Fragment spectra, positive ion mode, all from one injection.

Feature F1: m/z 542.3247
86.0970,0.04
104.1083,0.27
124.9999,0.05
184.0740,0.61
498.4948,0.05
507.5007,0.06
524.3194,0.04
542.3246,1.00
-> Level 3: LPC 20:5 | C28H48NO7P | [M+H]+. It comes off at 466 s.
Peak formulas, by exact mass: 542.3246 = C28H49NO7P+ precursor | 524.3194 = C28H47NO6P+ loss of H2O | 184.0740 = C5H15NO4P+ | 124.9999 = C2H6O4P+ | 104.1083 = C5H14NO+ | 86.0970 = C5H12N+

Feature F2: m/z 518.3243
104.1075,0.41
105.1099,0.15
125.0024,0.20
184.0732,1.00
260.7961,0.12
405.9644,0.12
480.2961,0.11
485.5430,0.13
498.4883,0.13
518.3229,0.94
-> Level 3: LPC 18:3 | C26H48NO7P | [M+H]+. The chain is known only by its carbons and double bonds. It comes off at 468 s.
Peak formulas, by exact mass: 518.3229 = C26H49NO7P+ precursor | 184.0732 = C9H12O4+• | 104.1075 = C5H14NO+

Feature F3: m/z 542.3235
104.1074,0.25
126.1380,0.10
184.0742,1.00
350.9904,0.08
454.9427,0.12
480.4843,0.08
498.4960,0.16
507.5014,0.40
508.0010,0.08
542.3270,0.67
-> [M+H]+ of LPC 20:5, C28H48NO7P (rule-based lipid annotation). It comes off at 469 s.
Peak formulas, by exact mass: 542.3270 = C28H49NO7P+ precursor | 184.0742 = C5H15NO4P+ | 104.1074 = C5H14NO+

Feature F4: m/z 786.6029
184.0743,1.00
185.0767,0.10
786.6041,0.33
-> phosphatidylcholine; PC 36:2; C44H84NO8P; [M+H]+. It comes off at 475 s.
Peak formulas, by exact mass: 786.6041 = C44H85NO8P+ precursor | 184.0743 = C5H15NO4P+

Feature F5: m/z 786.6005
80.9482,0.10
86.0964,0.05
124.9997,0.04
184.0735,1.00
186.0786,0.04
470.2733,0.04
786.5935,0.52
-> phosphatidylcholine; PC 36:2; C44H84NO8P; [M+H]+. It comes off at 476 s.
Peak formulas, by exact mass: 184.0735 = C5H15NO4P+ | 124.9997 = C2H6O4P+ | 86.0964 = C5H12N+

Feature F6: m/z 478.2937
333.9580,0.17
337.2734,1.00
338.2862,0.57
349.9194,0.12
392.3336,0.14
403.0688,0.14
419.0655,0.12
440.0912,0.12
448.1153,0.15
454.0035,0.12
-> LPE 18:2, C23H44NO7P, [M+H]+; lysophosphatidylethanolamine by its class-specific fragments. The chain is known only by its carbons and double bonds. It comes off at 478 s.

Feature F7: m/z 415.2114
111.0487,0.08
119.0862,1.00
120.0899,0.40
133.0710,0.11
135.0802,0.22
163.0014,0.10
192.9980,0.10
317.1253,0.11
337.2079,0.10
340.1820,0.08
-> The ion is C24H31O6+. It comes off at 479 s.
Peak formulas, by exact mass: 119.0862 = C9H11+

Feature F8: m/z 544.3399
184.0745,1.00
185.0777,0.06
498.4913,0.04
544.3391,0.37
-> Lipid: LPC 20:4 (C28H50NO7P, [M+H]+). It comes off at 483 s.
Peak formulas, by exact mass: 544.3391 = C28H51NO7P+ precursor | 184.0745 = C5H15NO4P+

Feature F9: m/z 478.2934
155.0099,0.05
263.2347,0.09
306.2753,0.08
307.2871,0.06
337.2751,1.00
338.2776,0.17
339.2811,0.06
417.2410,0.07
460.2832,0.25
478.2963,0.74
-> LPE 18:2, C23H44NO7P, [M+H]+; lysophosphatidylethanolamine by its class-specific fragments. It comes off at 484 s.
Peak formulas, by exact mass: 478.2963 = C23H45NO7P+ precursor | 460.2832 = C23H43NO6P+ loss of H2O | 417.2410 = C21H38O6P+ loss of C2H7NO | 337.2751 = C21H37O3+

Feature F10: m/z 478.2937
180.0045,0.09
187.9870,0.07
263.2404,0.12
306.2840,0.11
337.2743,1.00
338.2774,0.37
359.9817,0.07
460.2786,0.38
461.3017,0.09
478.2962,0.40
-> Lipid: LPE 18:2 (C23H44NO7P, [M+H]+). Double-bond position and branching are not determined. It comes off at 485 s.
Peak formulas, by exact mass: 478.2962 = C23H45NO7P+ precursor | 337.2743 = C21H37O3+

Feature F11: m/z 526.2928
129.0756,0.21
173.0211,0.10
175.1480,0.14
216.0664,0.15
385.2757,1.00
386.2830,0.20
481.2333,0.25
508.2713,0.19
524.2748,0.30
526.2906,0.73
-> Level 3: LPE 22:6 | C27H44NO7P | [M+H]+. It comes off at 486 s.
Peak formulas, by exact mass: 526.2906 = C27H45NO7P+ precursor | 386.2830 = C21H41NO3P+ | 385.2757 = C25H37O3+ | 216.0664 = C12H10NO3+ | 173.0211 = C3H10O6P+

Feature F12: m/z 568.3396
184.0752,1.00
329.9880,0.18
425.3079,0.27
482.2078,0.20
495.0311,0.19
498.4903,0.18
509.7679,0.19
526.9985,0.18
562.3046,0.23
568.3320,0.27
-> lysophosphatidylcholine; LPC 22:6; C30H50NO7P; [M+H]+. It comes off at 486 s.
Peak formulas, by exact mass: 425.3079 = C28H41O3+ | 184.0752 = C5H15NO4P+

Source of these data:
Source: Mus musculus
Mass spectrometer: maXis 4G
Preparation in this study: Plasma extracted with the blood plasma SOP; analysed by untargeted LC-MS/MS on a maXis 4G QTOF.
Group: specific-pathogen-free mouse
Study: Nobel twin study blood plasma
Keywords: blood, serum, twins, NAFLD, Cirrhosis
MassIVE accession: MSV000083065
